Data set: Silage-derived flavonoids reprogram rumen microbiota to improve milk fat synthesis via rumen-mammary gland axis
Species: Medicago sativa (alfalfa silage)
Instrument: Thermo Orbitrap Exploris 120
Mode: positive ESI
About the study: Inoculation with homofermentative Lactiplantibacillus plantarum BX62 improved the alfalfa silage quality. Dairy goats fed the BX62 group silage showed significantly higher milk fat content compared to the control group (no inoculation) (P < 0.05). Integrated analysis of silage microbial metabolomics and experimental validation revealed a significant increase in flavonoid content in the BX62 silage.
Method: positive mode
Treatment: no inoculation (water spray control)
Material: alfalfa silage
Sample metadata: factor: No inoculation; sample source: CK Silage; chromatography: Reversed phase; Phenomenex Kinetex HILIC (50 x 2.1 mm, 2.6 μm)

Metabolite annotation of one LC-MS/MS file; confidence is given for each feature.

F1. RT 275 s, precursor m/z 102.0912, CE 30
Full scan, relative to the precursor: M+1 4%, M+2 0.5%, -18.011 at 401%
41.0386 → 32 C3H5+ loss of C2H7NO
42.0339 → 53 C2H4N+ loss of C3H8O
43.0543 → 47 C3H7+ loss of C2H5NO
44.0496 → 33 C2H6N+ loss of C3H6O
45.0336 → 15
56.0496 → 32 C3H6N+ loss of C2H6O
57.0699 → 56 C4H9+ loss of CH3NO
58.0652 → 254 C3H8N+ loss of C2H4O
59.0604 → 46
60.0444 → 300 C2H6NO+ loss of C3H6
60.0808 → 70 C3H10N+ loss of C2H2O
84.0808 → 609 C5H10N+ loss of H2O
85.0648 → 68 C5H9O+ loss of NH3
102.0913 → 999 precursor
-> Composition C5H12NO+; not identified further. Possibly formed in the source.

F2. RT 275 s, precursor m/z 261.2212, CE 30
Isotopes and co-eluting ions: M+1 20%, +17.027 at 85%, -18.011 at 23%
57.0699 → 71 C4H9+
67.0543 → 82 C5H7+
69.0700 → 70 C5H9+
79.0543 → 64 C6H7+
81.0699 → 131 C6H9+
93.0700 → 115 C7H9+
95.0855 → 134 C7H11+
105.0701 → 50 C8H9+
107.0856 → 109 C8H11+
109.1012 → 79 C8H13+
119.0856 → 61 C9H11+
121.1013 → 166 C9H13+
131.0857 → 61 C10H11+
133.1014 → 67 C10H13+
135.1170 → 129 C10H15+
145.1013 → 74 C11H13+
147.1170 → 79 C11H15+
149.1326 → 78 C11H17+
159.1170 → 70 C12H15+
161.1328 → 64 C12H17+
163.1120 → 83 C11H15O+ loss of C7H14
163.1485 → 75 C12H19+ loss of C6H10O
173.1327 → 72 C13H17+ loss of C5H12O
177.1638 → 53 C13H21+ loss of C5H8O
187.1483 → 48 C14H19+ loss of C4H10O
233.2269 → 53 C17H29+ loss of CO
243.2108 → 327 C18H27+ loss of H2O
261.2214 → 999 precursor
-> Composition C18H29O+; not identified further. Likely class: Fatty Acyls.

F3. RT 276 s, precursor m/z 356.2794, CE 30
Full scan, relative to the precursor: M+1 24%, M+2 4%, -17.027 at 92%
55.0544 → 131 C4H7+
57.0701 → 109 C4H9+
60.0444 → 999 C2H6NO+
67.0544 → 184 C5H7+
69.0701 → 233 C5H9+
81.0700 → 323 C6H9+
83.0857 → 204 C6H11+
88.0757 → 170 C4H10NO+
93.0701 → 109 C7H9+
95.0856 → 269 C7H11+
97.1013 → 105 C7H13+
102.0915 → 665 C5H12NO+
105.0700 → 106 C8H9+
106.0863 → 170 C4H12NO2+
107.0855 → 162 C8H11+
109.1010 → 159 C8H13+
119.0856 → 105 C9H11+
121.1017 → 158 C9H13+
123.1171 → 86 C9H15+
131.0862 → 87 C10H11+
133.1010 → 107 C10H13+
135.1174 → 97 C10H15+
147.1173 → 92 C11H15+
149.1337 → 85
275.2021 → 98
280.2639 → 339 C18H34NO+ loss of C2H4O3
298.2746 → 371 C18H36NO2+ loss of C2H2O2
338.3441 → 326
-> Composition C20H38NO4+; not identified further.

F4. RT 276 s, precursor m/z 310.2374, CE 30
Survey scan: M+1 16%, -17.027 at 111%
55.0543 → 202 C4H7+
67.0543 → 431 C5H7+
69.0699 → 235 C5H9+
74.0601 → 113 C3H8NO+
79.0542 → 114 C6H7+
81.0699 → 440 C6H9+
83.0856 → 243 C6H11+
93.0698 → 180 C7H9+
95.0855 → 312 C7H11+
97.1012 → 163 C7H13+
107.0855 → 154 C8H11+
109.1013 → 171 C8H13+
117.0699 → 95 C9H9+
121.1012 → 118 C9H13+
125.0961 → 159 C8H13O+
131.0855 → 99 C10H11+
133.1010 → 98 C10H13+
135.1168 → 122 C10H15+
150.1277 → 514 C10H16N+
159.1165 → 117 C12H15+
176.1432 → 229 C12H18N+
204.1383 → 286
222.1488 → 340 C13H20NO2+ loss of C5H12O
265.2162 → 95 C17H29O2+ loss of CH3NO
274.2175 → 108 C18H28NO+ loss of 2 H2O
279.2320 → 194
292.2274 → 999 C18H30NO2+ loss of H2O
310.2368 → 248 precursor
-> Composition C18H32NO3+; not identified further.

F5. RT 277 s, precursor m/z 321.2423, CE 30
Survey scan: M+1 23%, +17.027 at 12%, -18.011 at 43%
67.0543 → 97 C5H7+
69.0701 → 59 C5H9+
79.0546 → 56 C6H7+
81.0699 → 180 C6H9+
83.0855 → 78 C6H11+
93.0699 → 90 C7H9+
95.0855 → 125 C7H11+
97.0650 → 64 C6H9O+
105.0697 → 88 C8H9+
107.0857 → 122 C8H11+
109.0647 → 55 C7H9O+
109.1012 → 82 C8H13+
119.0858 → 110 C9H11+
121.1012 → 92 C9H13+
123.0805 → 75 C8H11O+
133.1013 → 134 C10H13+
135.0805 → 65 C9H11O+
145.1006 → 66 C11H13+
147.1168 → 101 C11H15+
149.0967 → 72 C10H13O+
151.1125 → 59 C10H15O+
159.1164 → 58 C12H15+
219.1743 → 78 C15H23O+
247.2056 → 60 C17H27O+ loss of C3H6O2
257.1906 → 64 C18H25O+ loss of C2H8O2
275.2008 → 543 C18H27O2+ loss of C2H6O
303.2328 → 73 C20H31O2+ loss of H2O
321.2427 → 999 precursor
-> Composition C20H33O3+; not identified further. Possibly formed in the source.
